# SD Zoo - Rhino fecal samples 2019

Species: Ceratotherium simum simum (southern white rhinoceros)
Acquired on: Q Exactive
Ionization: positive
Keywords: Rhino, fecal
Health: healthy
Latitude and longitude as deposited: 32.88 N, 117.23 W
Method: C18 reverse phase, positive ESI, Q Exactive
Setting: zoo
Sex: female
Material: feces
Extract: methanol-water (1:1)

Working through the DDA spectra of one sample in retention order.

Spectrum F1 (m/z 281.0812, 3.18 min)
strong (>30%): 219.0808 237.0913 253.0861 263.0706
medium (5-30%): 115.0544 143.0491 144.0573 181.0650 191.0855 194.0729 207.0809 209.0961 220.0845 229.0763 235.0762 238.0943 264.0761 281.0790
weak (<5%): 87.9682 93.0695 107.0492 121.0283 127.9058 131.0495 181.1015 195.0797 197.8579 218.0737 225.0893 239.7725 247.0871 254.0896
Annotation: Ion formula C17H13O4+; adduct and structure open. Likely class: Naphthalenes.
Assigned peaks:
  115.0544 C9H7+
  143.0491 C10H7O+
  144.0573 C10H8O+•
  181.0650 C13H9O+
  181.1015 C14H13+ (loss of C3O4)
  191.0855 C15H11+ (loss of C2H2O4)
  207.0809 C15H11O+ (loss of C2H2O3)
  209.0961 C15H13O+ (loss of C2O3)
  219.0808 C16H11O+ (loss of CH2O3)
  235.0762 C16H11O2+ (loss of CH2O2)
  237.0913 C16H13O2+ (loss of CO2)
  253.0861 C16H13O3+ (loss of CO)
  263.0706 C17H11O3+ (loss of H2O)
  281.0790 C17H13O4+ (precursor)

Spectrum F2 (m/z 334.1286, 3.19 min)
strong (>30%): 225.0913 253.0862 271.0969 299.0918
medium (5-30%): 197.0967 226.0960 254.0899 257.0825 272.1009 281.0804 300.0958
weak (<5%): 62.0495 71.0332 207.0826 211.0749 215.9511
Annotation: Ion formula C17H20NO6+; adduct and structure open.
Assigned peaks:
  197.0967 C14H13O+
  211.0749 C14H11O2+
  225.0913 C15H13O2+
  253.0862 C16H13O3+ (loss of CH7NO3)
  271.0969 C16H15O4+ (loss of CH5NO2)
  281.0804 C17H13O4+ (loss of 2 H2O + NH3)
  299.0918 C17H15O5+ (loss of H2O + NH3)

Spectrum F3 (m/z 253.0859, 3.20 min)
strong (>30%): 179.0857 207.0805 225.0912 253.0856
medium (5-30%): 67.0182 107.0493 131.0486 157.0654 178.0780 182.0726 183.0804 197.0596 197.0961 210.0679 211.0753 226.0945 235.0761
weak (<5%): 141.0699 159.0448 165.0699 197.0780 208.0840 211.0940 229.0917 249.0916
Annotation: Ion formula C16H13O3+; adduct and structure open.
Assigned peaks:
  67.0182 C4H3O+
  107.0493 C7H7O+
  131.0486 C9H7O+
  157.0654 C11H9O+ (loss of C5H4O2)
  159.0448 C10H7O2+ (loss of C6H6O)
  179.0857 C14H11+ (loss of C2H2O3)
  183.0804 C13H11O+ (loss of C3H2O2)
  197.0596 C13H9O2+ (loss of C3H4O)
  197.0961 C14H13O+ (loss of C2O2)
  207.0805 C15H11O+ (loss of CH2O2)
  210.0679 C14H10O2+•
  211.0753 C14H11O2+ (loss of C2H2O)
  225.0912 C15H13O2+ (loss of CO)
  235.0761 C16H11O2+ (loss of H2O)
  253.0856 C16H13O3+ (precursor)

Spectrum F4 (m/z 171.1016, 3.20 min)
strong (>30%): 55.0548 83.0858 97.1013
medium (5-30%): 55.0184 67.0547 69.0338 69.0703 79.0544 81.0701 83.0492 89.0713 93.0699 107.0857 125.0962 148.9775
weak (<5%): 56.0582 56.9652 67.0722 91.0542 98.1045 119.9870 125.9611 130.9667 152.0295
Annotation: Ion formula C9H15O3+; adduct and structure open. Likely class: Lactones.
Assigned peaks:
  55.0184 C3H3O+
  55.0548 C4H7+
  67.0547 C5H7+
  69.0338 C4H5O+
  69.0703 C5H9+
  79.0544 C6H7+ (loss of C3H8O3)
  81.0701 C6H9+ (loss of C3H6O3)
  83.0492 C5H7O+ (loss of C4H8O2)
  83.0858 C6H11+ (loss of C3H4O3)
  93.0699 C7H9+ (loss of C2H6O3)
  97.1013 C7H13+ (loss of C2H2O3)
  107.0857 C8H11+ (loss of CH2O2 + H2O)
  125.0962 C8H13O+ (loss of CH2O2)

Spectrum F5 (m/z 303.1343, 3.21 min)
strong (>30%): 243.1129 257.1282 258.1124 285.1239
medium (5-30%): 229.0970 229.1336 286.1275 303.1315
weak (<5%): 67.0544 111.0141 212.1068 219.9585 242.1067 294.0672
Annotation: C16H19N2O4+; most likely C16H18N2O4 as [M+H]+. No structure assigned.
Candidates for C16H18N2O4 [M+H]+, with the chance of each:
  C=CC1=C(C)C(=CC2=C(C)C(CCC(=O)O)C(=O)N2)NC1=O (38%)
  C=CC1=C(C)C(=O)NC1=CC1=C(C)C(CCC(=O)O)C(=O)N1 (35%)
  other (27%)
Assigned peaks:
  229.0970 C13H13N2O2+ (loss of C3H6O2)
  229.1336 C14H17N2O+ (loss of C2H2O3)
  243.1129 C14H15N2O2+ (loss of C2H4O2)
  257.1282 C15H17N2O2+ (loss of CH2O2)
  258.1124 C15H16NO3+ (loss of CH3NO)
  285.1239 C16H17N2O3+ (loss of H2O)
  303.1315 C16H19N2O4+ (precursor)

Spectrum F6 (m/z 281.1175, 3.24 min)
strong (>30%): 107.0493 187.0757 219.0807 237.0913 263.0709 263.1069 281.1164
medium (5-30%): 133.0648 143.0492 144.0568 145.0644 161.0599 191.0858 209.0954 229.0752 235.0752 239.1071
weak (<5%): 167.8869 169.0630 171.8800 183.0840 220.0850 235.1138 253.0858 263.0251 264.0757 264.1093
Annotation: Ion formula C18H17O3+; adduct and structure open.
Assigned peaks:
  107.0493 C7H7O+
  133.0648 C9H9O+
  143.0492 C10H7O+
  145.0644 C10H9O+
  161.0599 C10H9O2+
  187.0757 C12H11O2+ (loss of C6H6O)
  191.0858 C15H11+ (loss of C3H6O3)
  209.0954 C15H13O+ (loss of C3H4O2)
  219.0807 C16H11O+ (loss of C2H6O2)
  235.0752 C16H11O2+ (loss of C2H6O)
  237.0913 C16H13O2+ (loss of C2H4O)
  239.1071 C16H15O2+ (loss of C2H2O)
  253.0858 C16H13O3+ (loss of C2H4)
  263.1069 C18H15O2+ (loss of H2O)
  281.1164 C18H17O3+ (precursor)

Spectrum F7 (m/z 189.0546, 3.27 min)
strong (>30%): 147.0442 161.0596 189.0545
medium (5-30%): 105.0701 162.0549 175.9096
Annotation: Ion formula C11H9O3+; adduct and structure open.
Assigned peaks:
  105.0701 C8H9+ (loss of C3O3)
  147.0442 C9H7O2+ (loss of C2H2O)
  161.0596 C10H9O2+ (loss of CO)
  189.0545 C11H9O3+ (precursor)

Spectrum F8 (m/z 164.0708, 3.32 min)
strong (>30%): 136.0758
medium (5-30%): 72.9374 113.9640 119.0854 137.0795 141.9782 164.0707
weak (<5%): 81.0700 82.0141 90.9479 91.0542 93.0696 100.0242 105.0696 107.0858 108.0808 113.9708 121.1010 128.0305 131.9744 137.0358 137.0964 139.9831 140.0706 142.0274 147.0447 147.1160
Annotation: Ion formula C9H10NO2+; adduct and structure open.
Candidates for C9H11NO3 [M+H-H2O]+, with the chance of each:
  Tyrosine, NC(Cc1ccc(O)cc1)C(=O)O (15%)
  2-(2-imino-6-oxocyclohexylidene)propanoic acid, CC(C(=O)O)=C1C(=N)CCCC1=O (5%)
  CC(=O)c1c(CO)cnc(C)c1O (4%)
  3-Hydroxyphenylalanine, NC(Cc1cccc(O)c1)C(=O)O (3%)
  other (73%)
Assigned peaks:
  91.0542 C7H7+ (loss of C2H3NO2)
  136.0758 C8H10NO+ (loss of CO)
  164.0707 C9H10NO2+ (precursor)
